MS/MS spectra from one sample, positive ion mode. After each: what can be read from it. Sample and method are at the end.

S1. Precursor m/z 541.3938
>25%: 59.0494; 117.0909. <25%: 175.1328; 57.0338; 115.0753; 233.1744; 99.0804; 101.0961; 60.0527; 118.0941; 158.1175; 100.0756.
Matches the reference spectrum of PPG (9). Formula C27H56O10, ion [M+H]+, structure C(C)(COC(C)COC(C)COC(C)CO)OCC(C)OCC(C)OCC(C)OCC(C)OCC(C)O. RT 310 s.
Peak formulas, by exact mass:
57.0338 C3H5O+
59.0494 C3H7O+
99.0804 C6H11O+
101.0961 C6H13O+
115.0753 C6H11O2+
117.0909 C6H13O2+
175.1328 C9H19O3+
233.1744 C12H25O4+

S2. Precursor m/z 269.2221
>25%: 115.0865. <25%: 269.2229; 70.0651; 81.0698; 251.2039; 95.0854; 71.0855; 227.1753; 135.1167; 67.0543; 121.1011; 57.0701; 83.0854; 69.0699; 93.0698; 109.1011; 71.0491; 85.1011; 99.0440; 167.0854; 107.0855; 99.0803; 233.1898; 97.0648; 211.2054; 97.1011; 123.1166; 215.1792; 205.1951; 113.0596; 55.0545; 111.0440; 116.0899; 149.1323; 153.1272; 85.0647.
Tentative composition C15H29N2O2+. RT 311 s.
Peak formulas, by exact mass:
57.0701 C4H9+
67.0543 C5H7+
69.0699 C5H9+
70.0651 C4H8N+ loss of C11H21NO2
71.0855 C5H11+ loss of C10H18N2O2
81.0698 C6H9+ loss of C9H20N2O2
83.0854 C6H11+ loss of C9H18N2O2
95.0854 C7H11+ loss of C8H18N2O2
115.0865 C5H11N2O+ loss of C10H18O
121.1011 C9H13+ loss of C6H16N2O2
135.1167 C10H15+ loss of C5H14N2O2
227.1753 C12H23N2O2+ loss of C3H6
269.2229 C15H29N2O2+ precursor

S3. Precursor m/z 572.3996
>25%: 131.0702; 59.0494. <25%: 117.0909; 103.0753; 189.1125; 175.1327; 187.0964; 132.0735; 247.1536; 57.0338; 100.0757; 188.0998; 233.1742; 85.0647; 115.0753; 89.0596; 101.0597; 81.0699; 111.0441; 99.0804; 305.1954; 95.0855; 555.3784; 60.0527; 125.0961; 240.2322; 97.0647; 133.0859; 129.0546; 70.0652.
Ion C27H58NO11+, likely [M+NH4]+ of C27H54O11; structure open. RT 312 s.
Possible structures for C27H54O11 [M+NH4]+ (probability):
CC(O)COC(C)COC(C)COC(C)COC(C)COC(C)COC(C)COC(C)COC(C)C(=O)O (in silico): 0.10
CC(O)COC(C)COC(C)COC(C)C(=O)OC(C)COC(C)COC(C)COC(C)COC(C)CO: 0.08
CC(O)COC(C)COC(C)COC(C)COC(C)COC(C)COC(C)COC(C)COCCC(=O)O: 0.07
not listed: 0.75
Peak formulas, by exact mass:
59.0494 C3H7O+
103.0753 C5H11O2+
117.0909 C6H13O2+
131.0702 C6H11O3+
175.1327 C9H19O3+
187.0964 C9H15O4+
189.1125 C9H17O4+

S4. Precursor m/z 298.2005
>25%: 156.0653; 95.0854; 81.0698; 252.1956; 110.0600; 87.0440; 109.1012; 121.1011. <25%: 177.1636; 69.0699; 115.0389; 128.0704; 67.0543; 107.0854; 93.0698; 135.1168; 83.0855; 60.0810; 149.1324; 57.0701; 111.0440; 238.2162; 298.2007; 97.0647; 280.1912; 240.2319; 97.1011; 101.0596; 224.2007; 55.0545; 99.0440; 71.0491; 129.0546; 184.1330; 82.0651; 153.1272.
Ion formula C16H28NO4+; adduct and structure open. RT 313 s.
Peak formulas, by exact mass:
55.0545 C4H7+
57.0701 C4H9+
60.0810 C3H10N+
67.0543 C5H7+
69.0699 C5H9+
71.0491 C4H7O+
81.0698 C6H9+
82.0651 C5H8N+
83.0855 C6H11+
87.0440 C4H7O2+
93.0698 C7H9+
95.0854 C7H11+
97.0647 C6H9O+
97.1011 C7H13+
99.0440 C5H7O2+ loss of C11H21NO2
101.0596 C5H9O2+ loss of C11H19NO2
107.0854 C8H11+ loss of C8H17NO4
109.1012 C8H13+ loss of C8H15NO4
110.0600 C6H8NO+ loss of C10H20O3
111.0440 C6H7O2+ loss of C10H21NO2
115.0389 C5H7O3+ loss of C11H21NO
121.1011 C9H13+ loss of C7H15NO4
128.0704 C6H10NO2+ loss of C10H18O2
129.0546 C6H9O3+ loss of C10H19NO
135.1168 C10H15+ loss of C6H13NO4
149.1324 C11H17+ loss of C5H11NO4
153.1272 C10H17O+ loss of C6H11NO3
156.0653 C7H10NO3+ loss of C9H18O
177.1636 C13H21+ loss of C3H7NO4
184.1330 C10H18NO2+ loss of C6H10O2
224.2007 C14H26NO+ loss of C2H2O3
252.1956 C15H26NO2+ loss of CH2O2
280.1912 C16H26NO3+ loss of H2O
298.2007 C16H28NO4+ precursor

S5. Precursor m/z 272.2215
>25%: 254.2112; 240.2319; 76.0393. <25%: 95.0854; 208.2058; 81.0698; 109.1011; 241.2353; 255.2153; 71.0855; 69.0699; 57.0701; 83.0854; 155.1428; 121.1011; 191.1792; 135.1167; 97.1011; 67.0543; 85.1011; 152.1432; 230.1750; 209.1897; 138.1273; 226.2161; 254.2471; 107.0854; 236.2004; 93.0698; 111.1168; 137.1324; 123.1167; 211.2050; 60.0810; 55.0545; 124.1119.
Ion C15H30NO3+, likely [M+H]+ of C15H29NO3; structure open. RT 313 s.
Peak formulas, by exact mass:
57.0701 C4H9+
67.0543 C5H7+
69.0699 C5H9+
71.0855 C5H11+
76.0393 C2H6NO2+ loss of C13H24O
81.0698 C6H9+ loss of C9H21NO3
83.0854 C6H11+ loss of C9H19NO3
85.1011 C6H13+ loss of C9H17NO3
95.0854 C7H11+ loss of C8H19NO3
97.1011 C7H13+ loss of C8H17NO3
109.1011 C8H13+ loss of C7H17NO3
121.1011 C9H13+ loss of C6H17NO3
135.1167 C10H15+ loss of C5H15NO3
138.1273 C9H16N+ loss of C6H14O3
152.1432 C10H18N+ loss of C5H12O3
155.1428 C10H19O+ loss of C5H11NO2
191.1792 C14H23+ loss of CH7NO3
208.2058 C14H26N+ loss of CH2O2 + H2O
209.1897 C14H25O+ loss of CH5NO2
226.2161 C14H28NO+ loss of CH2O2
230.1750 C12H24NO3+ loss of C3H6
254.2112 C15H28NO2+ loss of H2O

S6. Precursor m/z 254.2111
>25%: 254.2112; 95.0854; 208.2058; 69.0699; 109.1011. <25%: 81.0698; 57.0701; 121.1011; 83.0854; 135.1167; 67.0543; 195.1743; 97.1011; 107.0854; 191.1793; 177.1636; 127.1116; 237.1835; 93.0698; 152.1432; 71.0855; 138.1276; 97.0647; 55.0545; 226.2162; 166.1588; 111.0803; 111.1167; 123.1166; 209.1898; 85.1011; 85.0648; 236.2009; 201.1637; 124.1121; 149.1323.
Ion formula C15H28NO2+; adduct and structure open. May be an in-source fragment of S5. RT 313 s.
Peak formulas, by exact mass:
55.0545 C4H7+ loss of C11H21NO2
57.0701 C4H9+ loss of C11H19NO2
67.0543 C5H7+ loss of C10H21NO2
69.0699 C5H9+ loss of C10H19NO2
71.0855 C5H11+ loss of C10H17NO2
81.0698 C6H9+ loss of C9H19NO2
83.0854 C6H11+ loss of C9H17NO2
85.0648 C5H9O+ loss of C10H19NO
85.1011 C6H13+ loss of C9H15NO2
93.0698 C7H9+ loss of C8H19NO2
95.0854 C7H11+ loss of C8H17NO2
97.0647 C6H9O+ loss of C9H19NO
97.1011 C7H13+ loss of C8H15NO2
107.0854 C8H11+ loss of C7H17NO2
109.1011 C8H13+ loss of C7H15NO2
111.0803 C7H11O+ loss of C8H17NO
111.1167 C8H15+ loss of C7H13NO2
121.1011 C9H13+ loss of C6H15NO2
123.1166 C9H15+ loss of C6H13NO2
124.1121 C8H14N+ loss of C7H14O2
127.1116 C8H15O+ loss of C7H13NO
135.1167 C10H15+ loss of C5H13NO2
138.1276 C9H16N+ loss of C6H12O2
149.1323 C11H17+ loss of C4H11NO2
152.1432 C10H18N+ loss of C5H10O2
166.1588 C11H20N+ loss of C4H8O2
177.1636 C13H21+ loss of C2H7NO2
191.1793 C14H23+ loss of CH5NO2
195.1743 C13H23O+ loss of C2H5NO
201.1637 C15H21+ loss of 2 H2O + NH3
208.2058 C14H26N+ loss of CH2O2
209.1898 C14H25O+ loss of CH3NO
226.2162 C14H28NO+ loss of CO
236.2009 C15H26NO+ loss of H2O
254.2112 C15H28NO2+ precursor

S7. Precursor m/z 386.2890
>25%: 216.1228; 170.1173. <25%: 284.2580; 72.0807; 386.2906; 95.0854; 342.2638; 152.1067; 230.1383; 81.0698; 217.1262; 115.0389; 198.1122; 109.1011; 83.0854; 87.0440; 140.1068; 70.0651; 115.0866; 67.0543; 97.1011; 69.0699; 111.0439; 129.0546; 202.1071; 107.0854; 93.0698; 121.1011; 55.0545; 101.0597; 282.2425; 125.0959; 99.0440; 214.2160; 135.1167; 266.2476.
Tentative composition C21H40NO5+. RT 313 s.
Peak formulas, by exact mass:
67.0543 C5H7+
69.0699 C5H9+
70.0651 C4H8N+
72.0807 C4H10N+
81.0698 C6H9+
83.0854 C6H11+
87.0440 C4H7O2+
95.0854 C7H11+
97.1011 C7H13+
107.0854 C8H11+
109.1011 C8H13+
111.0439 C6H7O2+
115.0389 C5H7O3+
129.0546 C6H9O3+
140.1068 C8H14NO+
152.1067 C9H14NO+
170.1173 C9H16NO2+
198.1122 C10H16NO3+ loss of C11H24O2
202.1071 C9H16NO4+ loss of C12H24O
216.1228 C10H18NO4+ loss of C11H22O
230.1383 C11H20NO4+ loss of C10H20O
284.2580 C17H34NO2+ loss of C4H6O3
342.2638 C19H36NO4+ loss of C2H4O
386.2906 C21H40NO5+ precursor

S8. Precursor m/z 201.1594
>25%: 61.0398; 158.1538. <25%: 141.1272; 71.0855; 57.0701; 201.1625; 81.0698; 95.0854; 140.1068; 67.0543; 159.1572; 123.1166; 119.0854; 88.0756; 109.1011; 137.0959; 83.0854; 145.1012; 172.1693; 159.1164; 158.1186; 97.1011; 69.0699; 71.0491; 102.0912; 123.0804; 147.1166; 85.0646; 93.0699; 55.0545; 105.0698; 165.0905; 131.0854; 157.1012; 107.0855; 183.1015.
Ion C10H21N2O2+, likely [M+H]+ of C10H20N2O2; structure open. RT 313 s.
Possible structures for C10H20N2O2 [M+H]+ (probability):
N-carbamoylnonanamide, CCCCCCCCC(=O)NC(N)=O: 0.49
not listed: 0.51
Peak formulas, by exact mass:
57.0701 C4H9+ loss of C6H12N2O2
67.0543 C5H7+ loss of C5H14N2O2
71.0855 C5H11+ loss of C5H10N2O2
81.0698 C6H9+ loss of C4H12N2O2
88.0756 C4H10NO+ loss of C6H11NO
95.0854 C7H11+ loss of C3H10N2O2
119.0854 C9H11+ loss of CH10N2O2
123.1166 C9H15+ loss of CH6N2O2
140.1068 C8H14NO+ loss of C2H7NO
141.1272 C9H17O+ loss of CH4N2O
158.1538 C9H20NO+ loss of HNCO

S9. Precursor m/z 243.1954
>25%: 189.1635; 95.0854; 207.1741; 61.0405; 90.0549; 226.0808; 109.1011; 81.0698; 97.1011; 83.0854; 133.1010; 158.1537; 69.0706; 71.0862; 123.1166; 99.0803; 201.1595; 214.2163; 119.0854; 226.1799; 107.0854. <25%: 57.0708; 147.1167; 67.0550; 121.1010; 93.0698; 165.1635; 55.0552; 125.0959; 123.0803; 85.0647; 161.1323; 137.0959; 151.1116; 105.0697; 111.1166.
Ion formula C14H27O3+; adduct and structure open. RT 314 s.
Peak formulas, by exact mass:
55.0552 C4H7+ loss of C10H20O3
57.0708 C4H9+ loss of C10H18O3
67.0550 C5H7+ loss of C9H20O3
69.0706 C5H9+ loss of C9H18O3
71.0862 C5H11+ loss of C9H16O3
81.0698 C6H9+ loss of C8H18O3
83.0854 C6H11+ loss of C8H16O3
85.0647 C5H9O+ loss of C9H18O2
93.0698 C7H9+ loss of C7H18O3
95.0854 C7H11+ loss of C7H16O3
97.1011 C7H13+ loss of C7H14O3
99.0803 C6H11O+ loss of C8H16O2
105.0697 C8H9+ loss of C6H18O3
107.0854 C8H11+ loss of C6H16O3
109.1011 C8H13+ loss of C6H14O3
111.1166 C8H15+ loss of C6H12O3
119.0854 C9H11+ loss of C5H16O3
121.1010 C9H13+ loss of C5H14O3
123.0803 C8H11O+ loss of C6H16O2
123.1166 C9H15+ loss of C5H12O3
125.0959 C8H13O+ loss of C6H14O2
133.1010 C10H13+ loss of C4H14O3
147.1167 C11H15+ loss of C3H12O3
161.1323 C12H17+ loss of C2H10O3
165.1635 C12H21+ loss of C2H6O3
189.1635 C14H21+ loss of 3 H2O
207.1741 C14H23O+ loss of 2 H2O

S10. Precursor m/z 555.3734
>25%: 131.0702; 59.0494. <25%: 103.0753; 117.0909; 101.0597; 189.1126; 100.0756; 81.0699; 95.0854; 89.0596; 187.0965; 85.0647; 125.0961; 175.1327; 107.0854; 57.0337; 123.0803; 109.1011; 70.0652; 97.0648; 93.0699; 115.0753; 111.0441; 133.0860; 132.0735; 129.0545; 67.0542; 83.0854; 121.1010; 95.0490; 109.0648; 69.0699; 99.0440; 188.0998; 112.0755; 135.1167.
Ion formula C27H55O11+; adduct and structure open. RT 314 s.
Peak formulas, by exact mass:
59.0494 C3H7O+
81.0699 C6H9+
85.0647 C5H9O+
89.0596 C4H9O2+
95.0854 C7H11+
101.0597 C5H9O2+
103.0753 C5H11O2+
117.0909 C6H13O2+
131.0702 C6H11O3+
187.0965 C9H15O4+
189.1126 C9H17O4+

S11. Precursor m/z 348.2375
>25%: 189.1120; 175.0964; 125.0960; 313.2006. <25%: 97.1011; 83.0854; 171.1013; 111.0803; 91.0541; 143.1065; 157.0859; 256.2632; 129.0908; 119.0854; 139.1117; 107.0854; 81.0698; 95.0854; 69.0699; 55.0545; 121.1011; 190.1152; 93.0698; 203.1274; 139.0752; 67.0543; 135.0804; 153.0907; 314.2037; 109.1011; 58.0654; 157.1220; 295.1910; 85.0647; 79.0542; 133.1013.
Ion C17H34NO6+, likely [M+NH4]+ of C17H30O6; structure open. RT 315 s.
Peak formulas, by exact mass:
55.0545 C4H7+
67.0543 C5H7+
69.0699 C5H9+
81.0698 C6H9+
83.0854 C6H11+
91.0541 C7H7+
93.0698 C7H9+
95.0854 C7H11+
97.1011 C7H13+
107.0854 C8H11+
109.1011 C8H13+
111.0803 C7H11O+
119.0854 C9H11+
121.1011 C9H13+
125.0960 C8H13O+
129.0908 C7H13O2+
135.0804 C9H11O+
139.0752 C8H11O2+
139.1117 C9H15O+
143.1065 C8H15O2+
153.0907 C9H13O2+ loss of C8H21NO4
157.0859 C8H13O3+ loss of C9H21NO3
171.1013 C9H15O3+ loss of C8H19NO3
175.0964 C8H15O4+ loss of C9H19NO2
189.1120 C9H17O4+ loss of C8H17NO2
203.1274 C10H19O4+ loss of C7H15NO2
313.2006 C17H29O5+ loss of H2O + NH3

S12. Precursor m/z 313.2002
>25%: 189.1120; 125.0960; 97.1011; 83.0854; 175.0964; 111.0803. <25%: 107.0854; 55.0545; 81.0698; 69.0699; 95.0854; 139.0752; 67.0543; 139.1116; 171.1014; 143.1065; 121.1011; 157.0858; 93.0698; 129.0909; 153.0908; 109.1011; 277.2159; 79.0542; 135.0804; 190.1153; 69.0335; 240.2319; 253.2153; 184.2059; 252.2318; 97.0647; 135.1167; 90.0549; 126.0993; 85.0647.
Tentative composition C17H29O5+. Co-elutes with S11, which gives this ion as a fragment: possibly formed in the source. RT 315 s.
Peak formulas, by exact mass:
55.0545 C4H7+
67.0543 C5H7+
69.0335 C4H5O+
69.0699 C5H9+
79.0542 C6H7+
81.0698 C6H9+
83.0854 C6H11+
85.0647 C5H9O+
93.0698 C7H9+
95.0854 C7H11+
97.0647 C6H9O+
97.1011 C7H13+
107.0854 C8H11+
109.1011 C8H13+
111.0803 C7H11O+
121.1011 C9H13+ loss of C8H16O5
125.0960 C8H13O+ loss of C9H16O4
129.0909 C7H13O2+ loss of C10H16O3
135.0804 C9H11O+ loss of C8H18O4
135.1167 C10H15+ loss of C7H14O5
139.0752 C8H11O2+ loss of C9H18O3
139.1116 C9H15O+ loss of C8H14O4
143.1065 C8H15O2+ loss of C9H14O3
153.0908 C9H13O2+ loss of C8H16O3
157.0858 C8H13O3+ loss of C9H16O2
171.1014 C9H15O3+ loss of C8H14O2
175.0964 C8H15O4+ loss of C9H14O
189.1120 C9H17O4+ loss of C8H12O

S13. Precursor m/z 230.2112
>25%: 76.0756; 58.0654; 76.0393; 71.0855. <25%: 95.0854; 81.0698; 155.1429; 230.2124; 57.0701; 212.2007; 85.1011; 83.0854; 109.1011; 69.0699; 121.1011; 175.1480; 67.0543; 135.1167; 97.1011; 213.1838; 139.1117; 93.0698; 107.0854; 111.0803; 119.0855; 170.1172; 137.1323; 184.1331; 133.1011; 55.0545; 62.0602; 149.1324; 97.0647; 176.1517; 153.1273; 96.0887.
Ion C13H28NO2+, likely [M+H]+ of C13H27NO2; structure open. Class: Fatty Acyls. RT 316 s.
Possible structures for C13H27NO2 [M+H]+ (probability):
N-(2-hydroxypropyl)decanamide, CCCCCCCCCC(=O)NCC(C)O: 0.44
not listed: 0.56
Peak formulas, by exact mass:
57.0701 C4H9+ loss of C9H19NO2
58.0654 C3H8N+ loss of C10H20O2
67.0543 C5H7+ loss of C8H21NO2
69.0699 C5H9+ loss of C8H19NO2
71.0855 C5H11+ loss of C8H17NO2
76.0393 C2H6NO2+ loss of C11H22
76.0756 C3H10NO+ loss of C10H18O
81.0698 C6H9+ loss of C7H19NO2
83.0854 C6H11+ loss of C7H17NO2
85.1011 C6H13+ loss of C7H15NO2
93.0698 C7H9+ loss of C6H19NO2
95.0854 C7H11+ loss of C6H17NO2
97.1011 C7H13+ loss of C6H15NO2
107.0854 C8H11+ loss of C5H17NO2
109.1011 C8H13+ loss of C5H15NO2
121.1011 C9H13+ loss of C4H15NO2
135.1167 C10H15+ loss of C3H13NO2
155.1429 C10H19O+ loss of C3H9NO
212.2007 C13H26NO+ loss of H2O
213.1838 C13H25O2+ loss of NH3
230.2124 C13H28NO2+ precursor

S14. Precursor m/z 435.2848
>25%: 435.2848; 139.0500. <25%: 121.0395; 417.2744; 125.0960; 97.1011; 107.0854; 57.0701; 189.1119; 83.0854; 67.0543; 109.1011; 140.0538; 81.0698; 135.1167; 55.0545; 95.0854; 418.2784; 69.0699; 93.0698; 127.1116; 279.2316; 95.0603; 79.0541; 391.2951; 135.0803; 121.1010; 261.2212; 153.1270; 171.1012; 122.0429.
Ion formula C24H39N2O5+; adduct and structure open. RT 317 s.
Peak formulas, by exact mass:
57.0701 C4H9+
67.0543 C5H7+
83.0854 C6H11+
97.1011 C7H13+
107.0854 C8H11+
109.1011 C8H13+
121.0395 C6H5N2O+
125.0960 C8H13O+
139.0500 C6H7N2O2+
189.1119 C9H17O4+
417.2744 C24H37N2O4+ loss of H2O
435.2848 C24H39N2O5+ precursor

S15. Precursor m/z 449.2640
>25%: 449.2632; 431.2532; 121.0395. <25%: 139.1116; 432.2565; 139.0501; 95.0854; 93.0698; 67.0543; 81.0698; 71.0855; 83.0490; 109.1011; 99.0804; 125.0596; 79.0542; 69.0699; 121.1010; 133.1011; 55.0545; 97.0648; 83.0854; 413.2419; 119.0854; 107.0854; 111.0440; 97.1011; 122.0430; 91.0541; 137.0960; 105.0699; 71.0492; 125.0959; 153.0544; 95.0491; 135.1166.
Best formula C24H36N2O6 as [M+H]+; not identified further. RT 317 s.
Peak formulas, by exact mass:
55.0545 C4H7+
67.0543 C5H7+
69.0699 C5H9+
71.0855 C5H11+
79.0542 C6H7+
81.0698 C6H9+
83.0490 C5H7O+
83.0854 C6H11+
93.0698 C7H9+
95.0854 C7H11+
97.0648 C6H9O+
97.1011 C7H13+
99.0804 C6H11O+
107.0854 C8H11+
109.1011 C8H13+
111.0440 C6H7O2+
119.0854 C9H11+
121.0395 C6H5N2O+
121.1010 C9H13+
125.0596 C7H9O2+
133.1011 C10H13+
139.0501 C6H7N2O2+
139.1116 C9H15O+
413.2419 C24H33N2O4+ loss of 2 H2O
431.2532 C24H35N2O5+ loss of H2O
449.2632 C24H37N2O6+ precursor

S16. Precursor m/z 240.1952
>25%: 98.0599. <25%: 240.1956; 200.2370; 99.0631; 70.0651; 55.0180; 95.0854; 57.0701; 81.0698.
Ion formula C14H26NO2+; adduct and structure open. RT 320 s.
Peak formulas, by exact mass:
98.0599 C5H8NO+ loss of C9H18O
240.1956 C14H26NO2+ precursor

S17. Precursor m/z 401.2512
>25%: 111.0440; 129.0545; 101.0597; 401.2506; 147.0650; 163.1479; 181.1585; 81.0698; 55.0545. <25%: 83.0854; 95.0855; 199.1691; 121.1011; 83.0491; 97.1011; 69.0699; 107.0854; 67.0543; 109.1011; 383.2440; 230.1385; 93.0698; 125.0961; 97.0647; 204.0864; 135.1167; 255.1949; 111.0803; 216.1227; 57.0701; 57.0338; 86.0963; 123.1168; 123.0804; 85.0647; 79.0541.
Ion formula C21H37O7+; adduct and structure open. RT 322 s.
Peak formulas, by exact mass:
55.0545 C4H7+
57.0338 C3H5O+
57.0701 C4H9+
67.0543 C5H7+
69.0699 C5H9+
79.0541 C6H7+
81.0698 C6H9+
83.0491 C5H7O+
83.0854 C6H11+
85.0647 C5H9O+
93.0698 C7H9+
95.0855 C7H11+
97.0647 C6H9O+
97.1011 C7H13+
101.0597 C5H9O2+
107.0854 C8H11+
109.1011 C8H13+
111.0440 C6H7O2+
111.0803 C7H11O+
121.1011 C9H13+
123.0804 C8H11O+
123.1168 C9H15+
125.0961 C8H13O+
129.0545 C6H9O3+
135.1167 C10H15+
147.0650 C6H11O4+
163.1479 C12H19+
181.1585 C12H21O+
199.1691 C12H23O2+
255.1949 C15H27O3+ loss of C6H10O4
383.2440 C21H35O6+ loss of H2O
401.2506 C21H37O7+ precursor

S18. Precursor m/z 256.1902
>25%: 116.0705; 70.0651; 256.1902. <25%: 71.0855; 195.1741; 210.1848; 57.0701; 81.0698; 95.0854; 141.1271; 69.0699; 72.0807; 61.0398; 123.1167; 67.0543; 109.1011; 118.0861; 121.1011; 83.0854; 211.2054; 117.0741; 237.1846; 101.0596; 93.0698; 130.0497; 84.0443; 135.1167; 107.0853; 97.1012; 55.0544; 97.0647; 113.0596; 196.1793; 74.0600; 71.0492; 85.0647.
Level 3: related to the [M+H]+ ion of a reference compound, CCCCCCCCC(=O)NC(CCC)C(=O)O, with -H2 (-2.0157 Da). (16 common, 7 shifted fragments) So [M+H]+ of C14H25NO3. Reads as two fewer hydrogens (one more ring or double bond). The link is tentative. RT 322 s.
Peak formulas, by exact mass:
55.0544 C4H7+
57.0701 C4H9+ loss of C10H17NO3
67.0543 C5H7+ loss of C9H19NO3
69.0699 C5H9+ loss of C9H17NO3
70.0651 C4H8N+ loss of C10H18O3
71.0855 C5H11+ loss of C9H15NO3
72.0807 C4H10N+ loss of C10H16O3
81.0698 C6H9+ loss of C8H17NO3
83.0854 C6H11+ loss of C8H15NO3
84.0443 C4H6NO+ loss of C10H20O2
85.0647 C5H9O+ loss of C9H17NO2
93.0698 C7H9+ loss of C7H17NO3
95.0854 C7H11+ loss of C7H15NO3
97.0647 C6H9O+ loss of C8H17NO2
97.1012 C7H13+ loss of C7H13NO3
107.0853 C8H11+ loss of C6H15NO3
109.1011 C8H13+ loss of C6H13NO3
116.0705 C5H10NO2+ loss of C9H16O
118.0861 C5H12NO2+ loss of C9H14O
121.1011 C9H13+ loss of C5H13NO3
123.1167 C9H15+ loss of C5H11NO3
141.1271 C9H17O+ loss of C5H9NO2
210.1848 C13H24NO+ loss of CH2O2
256.1902 C14H26NO3+ precursor

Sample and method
Source given for the study: built environment
Acquired on: Q Exactive
Extract: 50% ethanol
Surface location: door_handle_lab
Setting: research building
Material: metal surface swab
Method: C18 positive ESI Q Exactive Plus
Title: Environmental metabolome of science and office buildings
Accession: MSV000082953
